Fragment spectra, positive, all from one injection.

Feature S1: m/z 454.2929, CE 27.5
55.0551 4
57.0343 3
57.0708 24 C4H9+
62.0609 25 C2H8NO+
67.0551 5 C5H7+
71.0863 15 C5H11+
81.0707 5 C6H9+
83.0862 3
85.1018 9 C6H13+
95.0862 9 C7H11+
98.9846 6 H4O4P+
109.1014 5 C8H13+
155.0103 8 C3H8O5P+
282.2789 13 C18H36NO+
313.2737 100 C19H37O3+
393.2403 5 C19H38O6P+
Annotation?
LPE 16:0, C21H44NO7P, [M+H]+; lysophosphatidylethanolamine by its class-specific fragments. Branching and the place of the chain on the backbone are not determined.

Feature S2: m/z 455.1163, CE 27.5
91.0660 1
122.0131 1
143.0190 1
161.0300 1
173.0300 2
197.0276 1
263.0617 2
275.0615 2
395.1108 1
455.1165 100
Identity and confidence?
No annotation.

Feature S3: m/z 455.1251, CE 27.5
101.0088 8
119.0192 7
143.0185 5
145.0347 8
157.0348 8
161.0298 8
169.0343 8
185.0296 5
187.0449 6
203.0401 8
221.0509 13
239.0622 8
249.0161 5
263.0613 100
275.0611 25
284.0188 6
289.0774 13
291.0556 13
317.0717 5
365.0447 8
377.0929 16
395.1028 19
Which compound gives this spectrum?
Unknown.

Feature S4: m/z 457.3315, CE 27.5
69.0708 32 C5H9+
79.0551 19 C6H7+
81.0707 34 C6H9+
93.0705 28 C7H9+
95.0862 42 C7H11+
97.0654 24 C6H9O+
105.0704 35 C8H9+
107.0860 36 C8H11+
109.1018 24 C8H13+
119.0859 43 C9H11+
121.1015 26 C9H13+
131.0859 23 C10H11+
133.1015 28 C10H13+
145.1013 30 C11H13+
159.1167 29 C12H15+
161.1325 20 C12H17+
173.1330 32 C13H17+
203.1429 19 C14H19O+
219.1382 61 C14H19O2+
421.3107 25 C29H41O2+
439.3203 31 C29H43O3+
457.3325 100 C29H45O4+ precursor
Annotation?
Ion formula C29H45O4+; adduct and structure open.

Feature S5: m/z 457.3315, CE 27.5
67.0550 24 C5H7+
81.0706 32 C6H9+
91.0548 26 C7H7+
93.0704 36 C7H9+
95.0861 51 C7H11+
105.0704 44 C8H9+
107.0860 45 C8H11+
109.1016 21 C8H13+
119.0859 52 C9H11+
121.1014 33 C9H13+
133.1014 37 C10H13+
145.1013 40 C11H13+
147.1169 21 C11H15+
159.1171 28 C12H15+
173.1331 20 C13H17+
187.1483 55 C14H19+
189.1638 32 C14H21+
201.1640 28 C15H21+
205.1588 24 C14H21O+
393.3156 23 C28H41O+
439.3206 20 C29H43O3+
457.3333 100 C29H45O4+ precursor
Annotation?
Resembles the [M+H-H2O]+ spectrum of Asiatic Acid (CC1CCC2(C(=O)O)CCC3(C)C(=CCC4C5(C)CC(O)C(O)C(C)(CO)C5CCC43C)C2C1C, m/z 471.3469); the precursor differs by -CH2. That gives C29H45O4+. Treat the relationship as a lead only.

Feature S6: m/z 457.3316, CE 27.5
81.0705 17 C6H9+
91.0549 11 C7H7+
93.0704 21 C7H9+
95.0861 19 C7H11+
105.0703 29 C8H9+
107.0859 25 C8H11+
109.1017 14 C8H13+
119.0859 27 C9H11+
121.1014 20 C9H13+
131.0855 12 C10H11+
133.1014 19 C10H13+
145.1013 23 C11H13+
147.1172 11 C11H15+
157.1013 15 C12H13+
159.1167 16 C12H15+
173.1329 15 C13H17+
187.1483 17 C14H19+
199.1479 12 C15H19+
409.3103 100
421.3119 12 C29H41O2+
439.3211 13 C29H43O3+
457.3317 34 C29H45O4+ precursor
Identity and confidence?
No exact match. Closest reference: Asiatic Acid, CC1CCC2(C(=O)O)CCC3(C)C(=CCC4C5(C)CC(O)C(O)C(C)(CO)C5CCC43C)C2C1C ([M+H-H2O]+ 471.3469), shifted by -14.0157 (-CH2). That gives C29H45O4+. The link is tentative.

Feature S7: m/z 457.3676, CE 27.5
67.0549 12 C5H7+
81.0706 29 C6H9+
93.0703 22 C7H9+
95.0861 55 C7H11+
105.0703 11 C8H9+
107.0861 46 C8H11+
109.1017 30 C8H13+
119.0860 26 C9H11+
121.1014 26 C9H13+
133.1017 16 C10H13+
135.1172 19 C10H15+
147.1169 19 C11H15+
149.1326 19 C11H17+
161.1326 14 C12H17+
163.1484 35 C12H19+
177.1639 11 C13H21+
189.1637 19 C14H21+
191.1799 15 C14H23+
203.1801 24 C15H23+
231.2114 12 C17H27+
297.2583 13 C22H33+
411.3624 100 C29H47O+
Identity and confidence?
Ion C30H49O3+, likely [M+H]+ of C30H48O3; structure open. Class: Prenol lipids.
Chance of each structure for C30H48O3 [M+H]+: Oleanolic acid, CC1(C)CCC2(C(=O)O)CCC3(C)C(=CCC4C5(C)CCC(O)C(C)(C)C5CCC43C)C2C1 0.30; Ursolic acid, CC1CCC2(C(=O)O)CCC3(C)C(=CCC4C5(C)CCC(O)C(C)(C)C5CCC43C)C2C1C 0.15; CC(C)=C1CCC2(C(=O)O)CCC3(C)C(CCC4C5(C)CCC(O)C(C)(C)C5CCC43C)C12 0.08; 28-oxoallobetulin, CC1(C)CCC23CCC4(C)C(CCC5C6(C)CCC(O)C(C)(C)C6CCC54C)C2C1OC3=O 0.04; Maprounic acid, CC1(C)CCC2(C(=O)O)CC=C3C(C)(CCC4C3(C)CCC3C(C)(C)C(O)CCC43C)C2C1 0.03; something else 0.40

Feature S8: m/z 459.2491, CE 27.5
69.0344 7 C4H5O+
81.0341 2
85.0291 8 C4H5O2+
97.0291 4 C5H5O2+
111.0810 2
117.0701 3 C9H9+
122.0967 3 C8H12N+
127.0394 2
130.0652 2
143.0732 2
144.0809 65 C10H10N+
154.1228 11 C9H16NO+
166.1230 3 C10H16NO+
170.0964 3 C12H12N+
280.1698 5 C19H22NO+
297.1964 9 C19H25N2O+
316.1750 2
459.2495 100 C25H35N2O6+ precursor
Which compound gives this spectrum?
Ion C25H35N2O6+, likely [M+H]+ of C25H34N2O6; structure open. Class: Indoles and derivatives.
Chance of each structure for C25H34N2O6 [M+H]+: CC=C1CN2CCc3c([nH]c4ccccc34)C2CC1CCOC1OC(CO)C(O)C(O)C1O (in silico) 0.17; something else 0.83

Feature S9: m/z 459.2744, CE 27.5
55.0552 29 C4H7+
67.0551 34 C5H7+
79.0550 40 C6H7+
81.0342 91 C5H5O+
81.0706 26 C6H9+
83.0862 24 C6H11+
91.0549 36 C7H7+
93.0705 22 C7H9+
95.0497 30 C6H7O+
105.0704 27 C8H9+
107.0496 19 C7H7O+
107.0862 14 C8H11+
119.0859 18 C9H11+
129.0703 19 C10H9+
131.0858 16 C10H11+
145.0650 23 C10H9O+
157.1015 16 C12H13+
193.1225 49 C12H17O2+
273.1488 18 C17H21O3+
367.2269 41 C24H31O3+
385.2377 34 C24H33O4+
459.2746 100 C27H39O6+ precursor
Identity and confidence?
Ion formula C27H39O6+; adduct and structure open.

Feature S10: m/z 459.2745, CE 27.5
55.0551 24 C4H7+
67.0551 33 C5H7+
79.0550 34 C6H7+
81.0343 82 C5H5O+
81.0706 29 C6H9+
83.0863 21 C6H11+
91.0549 36 C7H7+
93.0706 20 C7H9+
95.0497 28 C6H7O+
95.0861 14 C7H11+
105.0704 29 C8H9+
107.0497 18 C7H7O+
107.0859 16 C8H11+
119.0860 18 C9H11+
129.0701 19 C10H9+
131.0858 19 C10H11+
145.0650 23 C10H9O+
193.1226 48 C12H17O2+
349.2166 15 C24H29O2+
367.2269 36 C24H31O3+
385.2375 33 C24H33O4+
459.2746 100 C27H39O6+ precursor
What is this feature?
Ion formula C27H39O6+; adduct and structure open.

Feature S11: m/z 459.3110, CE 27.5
55.0552 30 C4H7+
67.0551 44 C5H7+
79.0549 47 C6H7+
81.0706 68 C6H9+
91.0548 38 C7H7+
93.0704 51 C7H9+
95.0861 60 C7H11+
105.0704 63 C8H9+
107.0861 65 C8H11+
109.1016 55 C8H13+
119.0859 70 C9H11+
121.1014 64 C9H13+
131.0856 39 C10H11+
133.1015 43 C10H13+
145.1013 54 C11H13+
147.1172 41 C11H15+
159.1167 30 C12H15+
163.1483 33
187.1483 100 C14H19+
189.1639 40 C14H21+
201.1636 39 C15H21+
395.2963 39
Identity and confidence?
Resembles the [M+H-H2O]+ spectrum of alisol A 24-acetate (CC(=O)OC(C(O)CC(C)C1=C2CC(O)C3C4(C)CCC(=O)C(C)(C)C4CCC3(C)C2(C)CC1)C(C)(C)O, m/z 515.3731); the precursor differs by -C4H8. Ion formula C28H43O5+. The formula is firmer than the structure.

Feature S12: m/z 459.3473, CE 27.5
67.0551 62 C5H7+
79.0551 46 C6H7+
81.0706 84 C6H9+
93.0705 67 C7H9+
95.0862 90 C7H11+
105.0705 57 C8H9+
107.0862 100 C8H11+
109.1017 80 C8H13+
119.0859 80 C9H11+
121.1017 84 C9H13+
131.0858 41 C10H11+
133.1015 51 C10H13+
135.1170 42 C10H15+
145.1016 50 C11H13+
147.1170 47 C11H15+
159.1171 43 C12H15+
161.1328 41 C12H17+
187.1486 50 C14H19+
205.1591 75 C14H21O+
223.1694 39 C14H23O2+
423.3272 47 C29H43O2+
459.3478 54 C29H47O4+ precursor
Annotation?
Ion formula C29H47O4+; adduct and structure open. Class: Prenol lipids.

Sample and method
Species named by the depositors: Nyssa sinensis
Instrument: Q Exactive
Data set: Reference metabolome of Nyssa sinensis, several tissues, redundant spectra removed
